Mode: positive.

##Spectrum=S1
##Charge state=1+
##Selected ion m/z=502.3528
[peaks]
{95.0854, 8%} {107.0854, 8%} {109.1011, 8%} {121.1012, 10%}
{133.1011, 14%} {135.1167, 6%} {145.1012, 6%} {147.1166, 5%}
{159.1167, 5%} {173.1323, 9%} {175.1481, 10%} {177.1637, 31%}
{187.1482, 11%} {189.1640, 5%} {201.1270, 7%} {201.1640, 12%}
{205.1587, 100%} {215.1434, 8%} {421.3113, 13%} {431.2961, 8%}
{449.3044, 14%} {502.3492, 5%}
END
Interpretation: C30H48NO5+; most likely C30H44O5 as [M+NH4]+. No structure assigned. Class: Prenol lipids. RT = 435 s.
Candidates for C30H44O5 [M+NH4]+, with the chance of each: Propapyriogenin A2, CC1(C)CC2C3=CC(O)C4C5(C)CCC(=O)C(C)(C)C5CCC4(C)C3(C)CCC2(C(=O)O)CC1=O, p=0.40 | CC1(C)CCC23CCC4(C=O)C5(C)CCC6C(C)(C)C(=O)CCC6(C)C5CC(O)C4(OC2=O)C3C1, p=0.05 | other, p=0.55
Peak assignments: 502.3492 C30H48NO5+ (precursor) | 449.3044 C30H41O3+ loss of 2 H2O + NH3 | 215.1434 C15H19O+ | 205.1587 C14H21O+ | 201.1640 C15H21+ | 201.1270 C14H17O+ | 189.1640 C14H21+ | 187.1482 C14H19+ | 177.1637 C13H21+ | 175.1481 C13H19+ | 109.1011 C8H13+ | 107.0854 C8H11+ | 95.0854 C7H11+

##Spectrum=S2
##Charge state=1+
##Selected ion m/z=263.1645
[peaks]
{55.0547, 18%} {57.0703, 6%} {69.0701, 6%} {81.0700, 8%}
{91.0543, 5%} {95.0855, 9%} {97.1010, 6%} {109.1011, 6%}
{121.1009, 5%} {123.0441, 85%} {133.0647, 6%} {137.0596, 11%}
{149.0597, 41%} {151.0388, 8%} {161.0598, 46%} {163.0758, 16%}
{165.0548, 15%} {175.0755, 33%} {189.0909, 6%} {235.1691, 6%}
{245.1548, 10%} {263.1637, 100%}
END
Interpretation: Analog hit: Zeranol | CC1CCCC(O)CCCCCc2cc(O)cc(O)c2C(=O)O1 | [M+H-H2O]+ | delta -42.0106 | -C2H2O. (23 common, 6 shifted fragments) Ion formula C16H23O3+. The link is tentative. RT = 485 s.
Peak assignments: 263.1637 C16H23O3+ (precursor) | 235.1691 C15H23O2+ loss of CO | 189.0909 C12H13O2+ loss of C4H10O | 175.0755 C11H11O2+ loss of C5H12O | 165.0548 C9H9O3+ loss of C7H14 | 163.0758 C10H11O2+ | 161.0598 C10H9O2+ | 151.0388 C8H7O3+ | 149.0597 C9H9O2+ | 137.0596 C8H9O2+ | 133.0647 C9H9O+ | 123.0441 C7H7O2+ | 109.1011 C8H13+ | 95.0855 C7H11+ | 91.0543 C7H7+ | 81.0700 C6H9+ | 69.0701 C5H9+ | 55.0547 C4H7+

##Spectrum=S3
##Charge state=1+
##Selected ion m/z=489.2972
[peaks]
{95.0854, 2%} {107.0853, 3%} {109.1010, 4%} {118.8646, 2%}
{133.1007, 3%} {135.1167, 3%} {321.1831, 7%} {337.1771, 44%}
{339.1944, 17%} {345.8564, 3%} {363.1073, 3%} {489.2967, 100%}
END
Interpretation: Ion formula C30H42NaO4+; adduct and structure open. This ion alone may not settle the call. RT = 486 s.
Peak assignments: 489.2967 C30H42NaO4+ (precursor) | 337.1771 C20H26NaO3+ | 321.1831 C20H26NaO2+ | 109.1010 C8H13+ | 107.0853 C8H11+ | 95.0854 C7H11+

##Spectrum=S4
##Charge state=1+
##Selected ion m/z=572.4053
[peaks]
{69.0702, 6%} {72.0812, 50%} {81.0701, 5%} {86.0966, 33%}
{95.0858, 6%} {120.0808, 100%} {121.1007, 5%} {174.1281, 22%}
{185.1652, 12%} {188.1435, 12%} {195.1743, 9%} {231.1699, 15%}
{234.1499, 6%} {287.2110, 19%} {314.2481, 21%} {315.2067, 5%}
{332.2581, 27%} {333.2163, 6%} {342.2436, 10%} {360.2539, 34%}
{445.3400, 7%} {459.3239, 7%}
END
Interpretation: C33H54N3O5+; most likely C33H53N3O5 as [M+H]+. No structure assigned. RT = 477 s.
Peak assignments: 360.2539 C22H34NO3+ | 342.2436 C22H32NO2+ | 333.2163 C19H29N2O3+ | 332.2581 C21H34NO2+ | 315.2067 C19H27N2O2+ | 314.2481 C21H32NO+ | 287.2110 C18H27N2O+ | 231.1699 C11H23N2O3+ | 195.1743 C13H23O+ | 188.1435 C13H18N+ | 185.1652 C10H21N2O+ | 174.1281 C12H16N+ | 120.0808 C8H10N+ | 95.0858 C7H11+ | 86.0966 C5H12N+ | 81.0701 C6H9+ | 72.0812 C4H10N+ | 69.0702 C5H9+

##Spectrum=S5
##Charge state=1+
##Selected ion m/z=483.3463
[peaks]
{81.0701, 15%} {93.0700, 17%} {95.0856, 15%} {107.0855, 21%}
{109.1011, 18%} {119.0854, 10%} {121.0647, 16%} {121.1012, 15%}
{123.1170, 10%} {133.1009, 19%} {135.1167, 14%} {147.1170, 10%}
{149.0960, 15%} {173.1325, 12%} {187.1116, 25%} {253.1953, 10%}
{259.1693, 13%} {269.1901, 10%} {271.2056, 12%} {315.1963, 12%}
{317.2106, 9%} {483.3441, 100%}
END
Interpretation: Ion formula C31H47O4+; adduct and structure open. Class: Prenol lipids. RT = 419 s.
Peak assignments: 483.3441 C31H47O4+ (precursor) | 317.2106 C20H29O3+ | 315.1963 C20H27O3+ | 271.2056 C19H27O+ | 269.1901 C19H25O+ | 259.1693 C17H23O2+ | 253.1953 C19H25+ | 187.1116 C13H15O+ | 149.0960 C10H13O+ | 123.1170 C9H15+ | 121.0647 C8H9O+ | 119.0854 C9H11+ | 109.1011 C8H13+ | 107.0855 C8H11+ | 95.0856 C7H11+ | 93.0700 C7H9+ | 81.0701 C6H9+

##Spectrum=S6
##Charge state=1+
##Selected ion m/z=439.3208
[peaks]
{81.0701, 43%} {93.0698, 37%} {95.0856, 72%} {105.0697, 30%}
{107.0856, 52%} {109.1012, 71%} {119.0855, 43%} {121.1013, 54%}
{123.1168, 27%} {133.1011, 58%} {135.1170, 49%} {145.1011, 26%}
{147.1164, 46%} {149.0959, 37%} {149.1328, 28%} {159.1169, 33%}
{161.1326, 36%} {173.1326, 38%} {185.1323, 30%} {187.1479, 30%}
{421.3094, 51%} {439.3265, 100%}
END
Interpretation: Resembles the [M+H-H2O]+ spectrum of 9-acetyl-17-hydroxy-10,14-dimethyl-20-oxahexacyclo[11.9.0.0<2,10>.0<4,9>.0<14, 19>.0<19,21>]docosane (CC(=O)C12CCCCC1CC1C3CC4OC45CC(O)CCC5(C)C3CCC12C, m/z 369.2788); the precursor differs by +C4H6O. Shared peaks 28, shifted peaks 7. That gives C29H43O3+. The formula is firmer than the structure. RT = 441 s.
Peak assignments: 421.3094 C29H41O2+ loss of H2O | 187.1479 C14H19+ | 185.1323 C14H17+ | 161.1326 C12H17+ | 149.1328 C11H17+ | 149.0959 C10H13O+ | 119.0855 C9H11+ | 109.1012 C8H13+ | 107.0856 C8H11+ | 105.0697 C8H9+ | 95.0856 C7H11+ | 93.0698 C7H9+ | 81.0701 C6H9+

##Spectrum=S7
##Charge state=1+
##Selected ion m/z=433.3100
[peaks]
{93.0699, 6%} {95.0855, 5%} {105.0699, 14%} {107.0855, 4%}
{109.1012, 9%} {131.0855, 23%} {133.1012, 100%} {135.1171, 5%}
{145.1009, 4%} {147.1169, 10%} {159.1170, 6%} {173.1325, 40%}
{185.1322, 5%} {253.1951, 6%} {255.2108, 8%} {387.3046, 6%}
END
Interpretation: Ion formula C30H41O2+; adduct and structure open. RT = 456 s.
Peak assignments: 387.3046 C29H39+ loss of CH2O2 | 255.2108 C19H27+ | 253.1951 C19H25+ | 185.1322 C14H17+ | 109.1012 C8H13+ | 107.0855 C8H11+ | 105.0699 C8H9+ | 95.0855 C7H11+ | 93.0699 C7H9+

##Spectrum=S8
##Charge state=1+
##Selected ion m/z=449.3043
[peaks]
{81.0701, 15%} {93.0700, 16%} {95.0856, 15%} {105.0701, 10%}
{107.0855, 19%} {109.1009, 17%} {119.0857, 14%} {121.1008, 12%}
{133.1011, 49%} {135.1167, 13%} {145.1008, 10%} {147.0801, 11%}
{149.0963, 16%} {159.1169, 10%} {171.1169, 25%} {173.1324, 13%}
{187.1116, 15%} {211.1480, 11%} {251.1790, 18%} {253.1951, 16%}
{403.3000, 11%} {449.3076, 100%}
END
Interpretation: Ion formula C30H41O3+; adduct and structure open. RT = 455 s.
Peak assignments: 449.3076 C30H41O3+ (precursor) | 403.3000 C29H39O+ loss of CH2O2 | 253.1951 C19H25+ | 251.1790 C19H23+ | 211.1480 C16H19+ | 187.1116 C13H15O+ | 149.0963 C10H13O+ | 147.0801 C10H11O+ | 119.0857 C9H11+ | 109.1009 C8H13+ | 107.0855 C8H11+ | 105.0701 C8H9+ | 95.0856 C7H11+ | 93.0700 C7H9+ | 81.0701 C6H9+

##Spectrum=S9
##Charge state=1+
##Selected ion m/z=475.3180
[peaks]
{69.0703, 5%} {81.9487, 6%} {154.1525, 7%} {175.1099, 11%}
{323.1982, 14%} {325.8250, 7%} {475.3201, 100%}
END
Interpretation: Unknown. RT = 511 s

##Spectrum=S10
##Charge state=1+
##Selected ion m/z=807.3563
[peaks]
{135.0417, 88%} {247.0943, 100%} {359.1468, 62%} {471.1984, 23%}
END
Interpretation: Unassigned. RT = 483 s

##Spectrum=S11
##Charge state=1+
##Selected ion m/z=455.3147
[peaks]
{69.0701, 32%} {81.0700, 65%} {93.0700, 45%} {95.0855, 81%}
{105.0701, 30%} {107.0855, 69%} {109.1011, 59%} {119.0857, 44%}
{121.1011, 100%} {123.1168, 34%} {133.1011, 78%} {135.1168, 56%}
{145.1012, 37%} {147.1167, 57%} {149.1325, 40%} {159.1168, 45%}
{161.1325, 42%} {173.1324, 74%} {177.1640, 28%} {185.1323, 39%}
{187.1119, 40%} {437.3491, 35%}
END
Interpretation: Level 3: related to the [M+H]+ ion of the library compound, CC1(C(=O)O)CCC2(C)CCC3(C)C(=C2C1)CC(=O)C1C2(C)CCC(=O)C(C)(C)C2CCC13C, with -CH2 (-14.0157 Da). 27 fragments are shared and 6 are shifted. That gives C29H42O4 ([M+H]+). Suggests one CH2 fewer (demethylated form or lower homolog). Treat the relationship as a lead only. RT = 433 s.
Peak assignments: 185.1323 C14H17+ | 177.1640 C13H21+ | 161.1325 C12H17+ | 149.1325 C11H17+ | 123.1168 C9H15+ | 119.0857 C9H11+ | 109.1011 C8H13+ | 107.0855 C8H11+ | 105.0701 C8H9+ | 95.0855 C7H11+ | 93.0700 C7H9+ | 81.0700 C6H9+ | 69.0701 C5H9+

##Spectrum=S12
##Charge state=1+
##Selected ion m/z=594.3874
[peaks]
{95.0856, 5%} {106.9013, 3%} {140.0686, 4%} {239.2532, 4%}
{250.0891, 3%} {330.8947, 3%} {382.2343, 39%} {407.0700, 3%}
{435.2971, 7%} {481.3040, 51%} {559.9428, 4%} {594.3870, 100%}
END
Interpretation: C33H53N3NaO5+; most likely C33H53N3O5 as [M+Na]+. No structure assigned. This ion alone may not settle the call. RT = 476 s.
Peak assignments: 594.3870 C33H53N3NaO5+ (precursor) | 481.3040 C27H42N2NaO4+ | 435.2971 C26H40N2NaO2+ | 140.0686 C5H11NNaO2+ | 95.0856 C7H11+

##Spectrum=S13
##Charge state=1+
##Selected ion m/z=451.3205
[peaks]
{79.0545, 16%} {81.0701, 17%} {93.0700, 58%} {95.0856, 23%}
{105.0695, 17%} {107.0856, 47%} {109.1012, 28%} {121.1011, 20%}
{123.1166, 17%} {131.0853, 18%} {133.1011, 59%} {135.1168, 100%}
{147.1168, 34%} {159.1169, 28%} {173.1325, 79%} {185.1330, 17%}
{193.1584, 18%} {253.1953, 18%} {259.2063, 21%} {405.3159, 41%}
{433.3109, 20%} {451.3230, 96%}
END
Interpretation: Level 3: related to the [M+H]+ ion of 3-Hydroxy-11-ursen-28,13-olide, CC1CCC23CCC4(C)C5(C)CCC6C(C)(C)C(O)CCC6(C)C5C=CC4(OC2=O)C3C1C, with -H4 (-4.0313 Da). (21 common, 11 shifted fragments) Formula C30H42O3, [M+H]+. The scaffold is a hypothesis. RT = 471 s.
Peak assignments: 451.3230 C30H43O3+ (precursor) | 433.3109 C30H41O2+ loss of H2O | 405.3159 C29H41O+ loss of CH2O2 | 185.1330 C14H17+ | 123.1166 C9H15+ | 109.1012 C8H13+ | 107.0856 C8H11+ | 105.0695 C8H9+ | 95.0856 C7H11+ | 93.0700 C7H9+ | 81.0701 C6H9+ | 79.0545 C6H7+

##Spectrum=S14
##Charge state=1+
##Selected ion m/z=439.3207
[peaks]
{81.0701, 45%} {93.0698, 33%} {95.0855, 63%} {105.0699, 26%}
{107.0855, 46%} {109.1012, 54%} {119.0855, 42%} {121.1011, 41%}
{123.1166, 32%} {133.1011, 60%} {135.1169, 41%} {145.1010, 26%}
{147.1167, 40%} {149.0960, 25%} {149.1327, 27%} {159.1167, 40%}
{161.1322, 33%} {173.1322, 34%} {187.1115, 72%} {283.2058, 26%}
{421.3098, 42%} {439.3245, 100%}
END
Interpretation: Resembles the [M+H-H2O]+ spectrum of 9-acetyl-17-hydroxy-10,14-dimethyl-20-oxahexacyclo[11.9.0.0<2,10>.0<4,9>.0<14, 19>.0<19,21>]docosane (CC(=O)C12CCCCC1CC1C3CC4OC45CC(O)CCC5(C)C3CCC12C, m/z 369.2788); the precursor differs by +C4H6O. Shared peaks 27, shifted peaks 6. Ion formula C29H43O3+. The scaffold is a hypothesis. RT = 418 s.
Peak assignments: 439.3245 C29H43O3+ (precursor) | 421.3098 C29H41O2+ loss of H2O | 283.2058 C20H27O+ | 187.1115 C13H15O+ | 161.1322 C12H17+ | 149.1327 C11H17+ | 149.0960 C10H13O+ | 119.0855 C9H11+ | 109.1012 C8H13+ | 107.0855 C8H11+ | 105.0699 C8H9+ | 95.0855 C7H11+ | 93.0698 C7H9+ | 81.0701 C6H9+

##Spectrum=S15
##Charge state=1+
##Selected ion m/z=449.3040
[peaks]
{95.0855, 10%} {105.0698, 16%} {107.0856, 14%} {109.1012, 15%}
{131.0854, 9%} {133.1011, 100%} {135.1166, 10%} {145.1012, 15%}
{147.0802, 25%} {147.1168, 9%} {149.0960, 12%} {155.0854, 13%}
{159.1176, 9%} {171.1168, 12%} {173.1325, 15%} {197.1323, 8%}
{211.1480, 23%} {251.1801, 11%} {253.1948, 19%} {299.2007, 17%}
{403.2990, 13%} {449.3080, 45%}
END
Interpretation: Ion formula C30H41O3+; adduct and structure open. RT = 430 s.
Peak assignments: 449.3080 C30H41O3+ (precursor) | 403.2990 C29H39O+ loss of CH2O2 | 299.2007 C20H27O2+ | 253.1948 C19H25+ | 251.1801 C19H23+ | 211.1480 C16H19+ | 197.1323 C15H17+ | 155.0854 C12H11+ | 149.0960 C10H13O+ | 147.0802 C10H11O+ | 109.1012 C8H13+ | 107.0856 C8H11+ | 105.0698 C8H9+ | 95.0855 C7H11+

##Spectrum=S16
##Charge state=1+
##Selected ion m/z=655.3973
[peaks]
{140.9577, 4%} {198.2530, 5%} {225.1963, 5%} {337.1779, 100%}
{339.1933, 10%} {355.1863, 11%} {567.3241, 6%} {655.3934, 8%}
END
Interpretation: C40H56NaO6+; most likely C40H56O6 as [M+Na]+. No structure assigned. RT = 491 s.
Candidates for C40H56O6 [M+Na]+, with the chance of each: Persianone, CC1=C(CCc2ccoc2)C2(C)CCCC(C)(C)C2C(=O)C1OC1C(=O)C2C(C)(C)CCCC2(C)C(O)(CCc2ccoc2)C1C, p=0.14 | CC(C)c1cc2c(c3c1OC1C4=C(CC5(O)CCCC(C)(C)C5CC4)C(=O)C(=O)C1(C(C)C)O3)CC1(O)CCCC(C)(C)C1CC2, p=0.13 | CC(C)c1cc2c(c3c1OC1(C(C)C)C(=O)C(=O)C4=C(CCC5C(C)(C)CCCC5(O)C4)C1O3)CC1(O)CCCC(C)(C)C1CC2, p=0.06 | C=C1CCC2C(C)(C)C=CCC2(C)C1CC=C1C(=O)OC(OC(=O)CC(C=O)=CCC2C(=C)CCC3C(C)(C)CCCC23C)C1O (in silico), p=0.03 | other, p=0.64
Peak assignments: 655.3934 C40H56NaO6+ (precursor) | 339.1933 C20H28NaO3+ | 337.1779 C20H26NaO3+

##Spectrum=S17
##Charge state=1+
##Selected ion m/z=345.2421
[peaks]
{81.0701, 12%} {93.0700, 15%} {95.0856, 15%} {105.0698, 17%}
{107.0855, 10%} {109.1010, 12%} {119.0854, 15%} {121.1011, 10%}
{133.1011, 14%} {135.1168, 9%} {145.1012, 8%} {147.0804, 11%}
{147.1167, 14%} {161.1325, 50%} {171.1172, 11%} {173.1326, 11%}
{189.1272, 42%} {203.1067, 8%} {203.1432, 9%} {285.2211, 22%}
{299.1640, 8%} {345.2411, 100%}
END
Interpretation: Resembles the [M+H]+ spectrum of FA 20:5 ethyl ester (m/z 331.2632); the precursor differs by +O -H2. 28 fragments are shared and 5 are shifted. So [M+H]+ of C22H32O3. Most simply CH2 oxidized to a carbonyl, position undetermined. The formula is firmer than the structure. RT = 420 s.
Peak assignments: 345.2411 C22H33O3+ (precursor) | 285.2211 C20H29O+ loss of C2H4O2 | 203.1432 C14H19O+ | 203.1067 C13H15O2+ | 189.1272 C13H17O+ | 161.1325 C12H17+ | 147.0804 C10H11O+ | 119.0854 C9H11+ | 109.1010 C8H13+ | 107.0855 C8H11+ | 105.0698 C8H9+ | 95.0856 C7H11+ | 93.0700 C7H9+ | 81.0701 C6H9+

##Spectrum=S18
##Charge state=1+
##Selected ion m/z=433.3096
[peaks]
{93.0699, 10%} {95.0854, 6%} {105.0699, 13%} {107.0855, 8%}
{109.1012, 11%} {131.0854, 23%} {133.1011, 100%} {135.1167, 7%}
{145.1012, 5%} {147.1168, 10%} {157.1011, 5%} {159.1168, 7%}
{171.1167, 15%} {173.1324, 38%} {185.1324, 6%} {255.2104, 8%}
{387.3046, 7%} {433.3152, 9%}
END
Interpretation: Ion formula C30H41O2+; adduct and structure open. RT = 433 s.
Peak assignments: 433.3152 C30H41O2+ (precursor) | 387.3046 C29H39+ loss of CH2O2 | 255.2104 C19H27+ | 185.1324 C14H17+ | 109.1012 C8H13+ | 107.0855 C8H11+ | 105.0699 C8H9+ | 95.0854 C7H11+ | 93.0699 C7H9+

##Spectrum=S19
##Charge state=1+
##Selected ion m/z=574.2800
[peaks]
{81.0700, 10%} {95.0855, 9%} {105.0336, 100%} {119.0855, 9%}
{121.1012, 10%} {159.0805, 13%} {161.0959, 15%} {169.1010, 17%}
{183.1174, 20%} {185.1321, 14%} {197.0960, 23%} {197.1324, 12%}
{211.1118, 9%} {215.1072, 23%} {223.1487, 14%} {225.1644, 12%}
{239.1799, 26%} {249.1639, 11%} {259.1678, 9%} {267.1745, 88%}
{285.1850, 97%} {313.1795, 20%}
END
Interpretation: C34H40NO7+; most likely C34H36O7 as [M+NH4]+. No structure assigned. Class: Prenol lipids. RT = 445 s.
Candidates for C34H36O7 [M+NH4]+, with the chance of each: Scabronine C, CC(C)C1=C2C3CC(OC(=O)c4ccccc4)C(COC(=O)c4ccccc4)=CC(=O)C3(C)CCC2(C(=O)O)CC1, p=0.21 | C=C1C2CCC3C4(C)CCCC(C)(C(=O)O)C4C(OC(=O)c4ccccc4)C(=O)C3(C2)C1OC(=O)c1ccccc1 (in silico), p=0.03 | other, p=0.76
Peak assignments: 313.1795 C20H25O3+ | 285.1850 C19H25O2+ | 267.1745 C19H23O+ | 249.1639 C19H21+ | 239.1799 C18H23+ | 225.1644 C17H21+ | 223.1487 C17H19+ | 215.1072 C14H15O2+ | 211.1118 C15H15O+ | 197.1324 C15H17+ | 197.0960 C14H13O+ | 185.1321 C14H17+ | 183.1174 C14H15+ | 169.1010 C13H13+ | 161.0959 C11H13O+ | 159.0805 C11H11O+ | 119.0855 C9H11+ | 105.0336 C7H5O+ | 95.0855 C7H11+ | 81.0700 C6H9+

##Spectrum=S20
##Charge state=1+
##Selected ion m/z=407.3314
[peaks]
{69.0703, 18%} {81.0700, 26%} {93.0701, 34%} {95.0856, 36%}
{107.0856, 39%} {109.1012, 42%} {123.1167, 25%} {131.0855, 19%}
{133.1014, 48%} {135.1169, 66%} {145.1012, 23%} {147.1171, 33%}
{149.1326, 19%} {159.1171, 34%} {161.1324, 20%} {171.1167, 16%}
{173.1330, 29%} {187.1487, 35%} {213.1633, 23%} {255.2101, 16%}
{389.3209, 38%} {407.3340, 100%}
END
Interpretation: Not annotated. RT = 490 s

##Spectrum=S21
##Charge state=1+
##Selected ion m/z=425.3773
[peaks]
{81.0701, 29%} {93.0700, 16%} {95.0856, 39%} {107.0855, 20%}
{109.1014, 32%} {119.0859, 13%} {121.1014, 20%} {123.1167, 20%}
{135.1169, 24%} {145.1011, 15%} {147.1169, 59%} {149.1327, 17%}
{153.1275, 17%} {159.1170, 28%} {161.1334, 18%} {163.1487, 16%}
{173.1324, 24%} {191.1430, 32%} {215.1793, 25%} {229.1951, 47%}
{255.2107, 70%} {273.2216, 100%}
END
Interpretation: Ion formula C30H49O+; adduct and structure open. RT = 505 s.
Peak assignments: 273.2216 C19H29O+ | 255.2107 C19H27+ | 229.1951 C17H25+ | 215.1793 C16H23+ | 191.1430 C13H19O+ | 163.1487 C12H19+ | 161.1334 C12H17+ | 153.1275 C10H17O+ | 149.1327 C11H17+ | 123.1167 C9H15+ | 119.0859 C9H11+ | 109.1014 C8H13+ | 107.0855 C8H11+ | 95.0856 C7H11+ | 93.0700 C7H9+ | 81.0701 C6H9+

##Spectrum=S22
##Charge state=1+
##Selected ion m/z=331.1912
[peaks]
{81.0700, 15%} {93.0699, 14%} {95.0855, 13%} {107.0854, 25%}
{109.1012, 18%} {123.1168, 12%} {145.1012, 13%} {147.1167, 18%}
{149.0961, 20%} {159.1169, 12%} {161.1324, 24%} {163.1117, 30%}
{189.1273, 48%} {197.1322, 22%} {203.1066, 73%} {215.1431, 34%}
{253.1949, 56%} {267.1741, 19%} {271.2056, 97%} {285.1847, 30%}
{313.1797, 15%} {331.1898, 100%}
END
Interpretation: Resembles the [M+H-H2O]+ spectrum of 7-hydroxy-1,4a-dimethyl-9-oxo-7-propan-2-yl-2,3,4,4b,5,6,10,10a-octahydrophenanthrene-1-carboxylic acid (CC(C)C1(O)C=C2C(=O)CC3C(C)(C(=O)O)CCCC3(C)C2CC1, m/z 317.2111); the precursor differs by +O -H2. (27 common, 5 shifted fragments) That gives C20H27O4+. The scaffold is a hypothesis. RT = 412 s.
Peak assignments: 331.1898 C20H27O4+ (precursor) | 313.1797 C20H25O3+ loss of H2O | 285.1847 C19H25O2+ loss of CH2O2 | 267.1741 C19H23O+ loss of CH2O2 + H2O | 253.1949 C19H25+ loss of CH2O4 | 215.1431 C15H19O+ | 203.1066 C13H15O2+ | 197.1322 C15H17+ | 189.1273 C13H17O+ | 163.1117 C11H15O+ | 161.1324 C12H17+ | 149.0961 C10H13O+ | 123.1168 C9H15+ | 109.1012 C8H13+ | 107.0854 C8H11+ | 95.0855 C7H11+ | 93.0699 C7H9+ | 81.0700 C6H9+

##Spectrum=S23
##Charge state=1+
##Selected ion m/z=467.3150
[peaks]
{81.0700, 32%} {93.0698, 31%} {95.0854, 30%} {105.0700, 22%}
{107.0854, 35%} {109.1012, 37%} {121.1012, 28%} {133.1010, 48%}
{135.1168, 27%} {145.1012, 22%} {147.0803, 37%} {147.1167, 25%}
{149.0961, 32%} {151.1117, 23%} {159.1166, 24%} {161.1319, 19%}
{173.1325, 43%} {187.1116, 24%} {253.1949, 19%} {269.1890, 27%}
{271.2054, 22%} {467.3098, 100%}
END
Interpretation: Unassigned. RT = 429 s

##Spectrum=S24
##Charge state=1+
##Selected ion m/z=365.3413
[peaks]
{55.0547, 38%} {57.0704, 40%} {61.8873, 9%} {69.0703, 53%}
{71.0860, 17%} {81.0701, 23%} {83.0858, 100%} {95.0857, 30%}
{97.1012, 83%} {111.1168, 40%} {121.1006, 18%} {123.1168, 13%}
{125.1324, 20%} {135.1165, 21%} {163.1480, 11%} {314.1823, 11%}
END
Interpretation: Ion formula C24H45O2+; adduct and structure open. Class: Fatty Acyls. RT = 528 s.
Peak assignments: 163.1480 C12H19+ | 125.1324 C9H17+ | 123.1168 C9H15+ | 111.1168 C8H15+ | 97.1012 C7H13+ | 95.0857 C7H11+ | 83.0858 C6H11+ | 81.0701 C6H9+ | 71.0860 C5H11+ | 69.0703 C5H9+ | 57.0704 C4H9+ | 55.0547 C4H7+

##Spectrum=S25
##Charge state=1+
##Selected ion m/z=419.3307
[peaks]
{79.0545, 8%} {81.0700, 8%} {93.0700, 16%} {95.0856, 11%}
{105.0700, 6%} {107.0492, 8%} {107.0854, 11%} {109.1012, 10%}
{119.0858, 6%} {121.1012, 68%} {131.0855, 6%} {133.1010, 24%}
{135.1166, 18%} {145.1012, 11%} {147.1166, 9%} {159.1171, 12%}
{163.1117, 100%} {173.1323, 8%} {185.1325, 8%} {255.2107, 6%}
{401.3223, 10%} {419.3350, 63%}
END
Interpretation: Unassigned. RT = 466 s

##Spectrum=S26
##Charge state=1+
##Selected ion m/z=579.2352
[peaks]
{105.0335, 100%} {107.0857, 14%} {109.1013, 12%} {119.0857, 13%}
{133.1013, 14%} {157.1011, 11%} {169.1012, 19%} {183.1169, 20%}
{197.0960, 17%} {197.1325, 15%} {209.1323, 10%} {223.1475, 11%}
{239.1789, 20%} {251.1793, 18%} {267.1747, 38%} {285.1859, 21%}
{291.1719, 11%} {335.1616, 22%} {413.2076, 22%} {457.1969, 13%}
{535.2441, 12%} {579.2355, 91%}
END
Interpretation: C34H36NaO7+; most likely C34H36O7 as [M+Na]+. No structure assigned. Class: Prenol lipids. This ion alone may not settle the call. RT = 443 s.
Peak assignments: 579.2355 C34H36NaO7+ (precursor) | 535.2441 C33H36NaO5+ loss of CO2 | 413.2076 C26H30NaO3+ | 335.1616 C20H24NaO3+ | 291.1719 C19H24NaO+ | 267.1747 C19H23O+ | 251.1793 C19H23+ | 239.1789 C18H23+ | 223.1475 C17H19+ | 209.1323 C16H17+ | 197.1325 C15H17+ | 197.0960 C14H13O+ | 183.1169 C14H15+ | 169.1012 C13H13+ | 119.0857 C9H11+ | 109.1013 C8H13+ | 107.0857 C8H11+ | 105.0335 C7H5O+

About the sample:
Source given for the study: environmental samples
MS platform: Q Exactive
Study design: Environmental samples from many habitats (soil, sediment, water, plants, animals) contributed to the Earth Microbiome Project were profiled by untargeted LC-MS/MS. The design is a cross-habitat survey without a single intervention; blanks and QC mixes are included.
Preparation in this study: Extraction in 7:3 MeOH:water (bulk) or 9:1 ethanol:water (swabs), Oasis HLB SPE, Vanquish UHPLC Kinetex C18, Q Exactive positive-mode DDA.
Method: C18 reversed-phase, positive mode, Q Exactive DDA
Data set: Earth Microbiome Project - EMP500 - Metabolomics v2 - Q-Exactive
